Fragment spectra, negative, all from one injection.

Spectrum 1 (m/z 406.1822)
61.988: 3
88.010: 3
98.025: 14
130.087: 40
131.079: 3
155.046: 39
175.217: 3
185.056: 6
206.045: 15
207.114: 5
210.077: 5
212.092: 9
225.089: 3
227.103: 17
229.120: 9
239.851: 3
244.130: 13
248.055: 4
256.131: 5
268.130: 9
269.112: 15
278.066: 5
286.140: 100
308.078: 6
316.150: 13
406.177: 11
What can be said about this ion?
Ion formula C16H28N3O9-; adduct and structure open. Elutes at 3.1 min. Collision energy 30.
Peaks:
98.025 C4H4NO2-
130.087 C6H12NO2-
155.046 C6H7N2O3-
185.056 C7H9N2O4-
206.045 C10H8NO4-
207.114 C11H15N2O2-
210.077 C10H12NO4-
212.092 C10H14NO4-
227.103 C10H15N2O4-
244.130 C10H18N3O4-
268.130 C12H18N3O4-
278.066 C13H12NO6-
286.140 C12H20N3O5-
316.150 C13H22N3O6- (C3H6O3 lost)

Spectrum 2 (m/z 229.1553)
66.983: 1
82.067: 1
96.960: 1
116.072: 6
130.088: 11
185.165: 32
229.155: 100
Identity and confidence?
Likely formula C11H22N2O3 ([M-H]-, ion C11H21N2O3-). Elutes at 3.1 min. Collision energy 30.
Structure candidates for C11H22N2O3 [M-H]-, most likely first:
Valylleucine, CC(C)CC(NC(=O)C(N)C(C)C)C(=O)O: 0.24
ValylIsoleucine, CCC(C)C(NC(=O)C(N)C(C)C)C(=O)O: 0.15
Leucylvaline, CC(C)CC(N)C(=O)NC(C(=O)O)C(C)C: 0.03
not listed: 0.58
Peaks:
116.072 C5H10NO2-
130.088 C6H12NO2- (C5H9NO lost)
185.165 C10H21N2O- (CO2 lost)
229.155 precursor

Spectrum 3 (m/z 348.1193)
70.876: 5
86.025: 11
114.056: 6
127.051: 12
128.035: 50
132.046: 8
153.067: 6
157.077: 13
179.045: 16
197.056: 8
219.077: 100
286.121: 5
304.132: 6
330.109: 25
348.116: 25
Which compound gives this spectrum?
Ion formula C16H18N3O6-; adduct and structure open. Elutes at 3.1 min. Collision energy 30.
Peaks:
86.025 C3H4NO2-
114.056 C5H8NO2-
127.051 C5H7N2O2-
128.035 C5H6NO3-
132.046 C8H6NO-
153.067 C7H9N2O2-
157.077 C10H9N2-
179.045 C8H7N2O3-
197.056 C8H9N2O4-
219.077 C11H11N2O3-
330.109 C16H16N3O5- (H2O lost)
348.116 precursor

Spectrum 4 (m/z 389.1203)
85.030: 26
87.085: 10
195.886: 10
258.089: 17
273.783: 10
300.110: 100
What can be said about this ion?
Ion formula C16H17N6O6-; adduct and structure open. Another ion of the same compound would help confirm this. Elutes at 3.1 min. Collision energy 30.
Peaks:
85.030 C4H5O2-
300.110 C14H14N5O3- (C2H3NO3 lost)

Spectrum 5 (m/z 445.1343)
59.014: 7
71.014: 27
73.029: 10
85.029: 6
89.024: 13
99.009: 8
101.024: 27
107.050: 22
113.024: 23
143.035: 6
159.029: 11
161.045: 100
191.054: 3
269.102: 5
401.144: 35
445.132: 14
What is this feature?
Ion formula C19H25O12-; adduct and structure open. Elutes at 3.1 min. Collision energy 30.
Peaks:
59.014 C2H3O2-
71.014 C3H3O2-
73.029 C3H5O2-
85.029 C4H5O2-
89.024 C3H5O3-
99.009 C4H3O3-
101.024 C4H5O3-
107.050 C7H7O-
113.024 C5H5O3-
143.035 C6H7O4-
159.029 C6H7O5-
161.045 C6H9O5-
269.102 C13H17O6-
401.144 C18H25O10- (CO2 lost)
445.132 precursor

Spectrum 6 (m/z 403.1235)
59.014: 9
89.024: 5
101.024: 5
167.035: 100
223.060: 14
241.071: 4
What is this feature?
Likely formula C17H24O11 ([M-H]-, ion C17H23O11-). Elutes at 3.1 min. Collision energy 30.
Structure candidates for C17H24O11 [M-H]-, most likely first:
COc1cc(C(=O)OCC(O)COC2OC(CO)C(O)C(O)C2O)ccc1O (in silico): 0.11
COc1cc(C(=O)OCC(CO)OC2OC(CO)C(O)C(O)C2O)ccc1O (in silico): 0.06
not listed: 0.83
Peaks:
59.014 C2H3O2-
89.024 C3H5O3-
101.024 C4H5O3-
167.035 C8H7O4-
223.060 C11H11O5-

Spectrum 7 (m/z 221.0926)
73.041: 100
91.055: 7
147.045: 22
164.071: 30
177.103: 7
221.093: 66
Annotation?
Ion formula C11H13N2O3-; adduct and structure open. Elutes at 3.1 min. Collision energy 30.
Peaks:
73.041 C2H5N2O-
91.055 C7H7-
147.045 C9H7O2- (C2H6N2O lost)
164.071 C9H10NO2- (C2H3NO lost)
177.103 C10H13N2O- (CO2 lost)
221.093 precursor

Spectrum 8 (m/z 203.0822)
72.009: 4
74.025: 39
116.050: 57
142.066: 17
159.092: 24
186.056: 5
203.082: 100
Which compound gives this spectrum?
Putatively Tryptophan (C11H12N2O2, [M-H]-): c1ccc2c(CC(N)C(=O)O)c[nH]c2c1. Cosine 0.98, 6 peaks. Elutes at 3.1 min. Collision energy 30.
Peaks:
72.009 C2H2NO2-
74.025 C2H4NO2- glycinate
116.050 C8H6N- from *c1c[nH]c2ccccc12
142.066 C10H8N- (CH3NO2 lost)
159.092 C10H11N2- (CO2 lost)
186.056 C11H8NO2- (NH3 lost)
203.082 precursor

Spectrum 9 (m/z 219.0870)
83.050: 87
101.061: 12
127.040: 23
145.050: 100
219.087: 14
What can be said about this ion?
Ion formula C9H15O6-; adduct and structure open. Elutes at 3.1 min. Collision energy 30.
Peaks:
83.050 C5H7O-
101.061 C5H9O2-
127.040 C6H7O3- (C3H8O3 lost)
145.050 C6H9O4- (C3H6O2 lost)
219.087 precursor

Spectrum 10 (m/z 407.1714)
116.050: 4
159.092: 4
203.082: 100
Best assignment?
Ion formula C22H23N4O4-; adduct and structure open. Elutes at 3.1 min. Collision energy 30.
Peaks:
159.092 C10H11N2-
203.082 C11H11N2O2-

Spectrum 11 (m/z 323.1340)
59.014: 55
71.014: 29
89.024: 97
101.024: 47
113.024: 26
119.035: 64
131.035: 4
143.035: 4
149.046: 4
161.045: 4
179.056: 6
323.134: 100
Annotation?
Ion formula C13H23O9-; adduct and structure open. Elutes at 3.1 min. Collision energy 30.
Peaks:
59.014 C2H3O2-
71.014 C3H3O2-
89.024 C3H5O3-
101.024 C4H5O3-
113.024 C5H5O3-
119.035 C4H7O4-
131.035 C5H7O4-
143.035 C6H7O4-
149.046 C5H9O5-
179.056 C6H11O6-
323.134 precursor

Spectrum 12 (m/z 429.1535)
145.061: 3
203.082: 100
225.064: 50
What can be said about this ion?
Ion formula C22H22N4NaO4-; adduct and structure open. Another ion of the same compound would help confirm this. Elutes at 3.1 min. Collision energy 30.
Peaks:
203.082 C11H11N2O2-
225.064 C11H10N2NaO2-

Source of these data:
Organism or sample type: Mus musculus
Acquired on: Thermo Orbitrap Exploris 120
Sample: extract: 80% methanol-water; treatment: sodium fluoride (gavage); strain: C57BL/6J; dose: 24 mg/kg; time: 8 weeks; material: ileal contents
Dataset: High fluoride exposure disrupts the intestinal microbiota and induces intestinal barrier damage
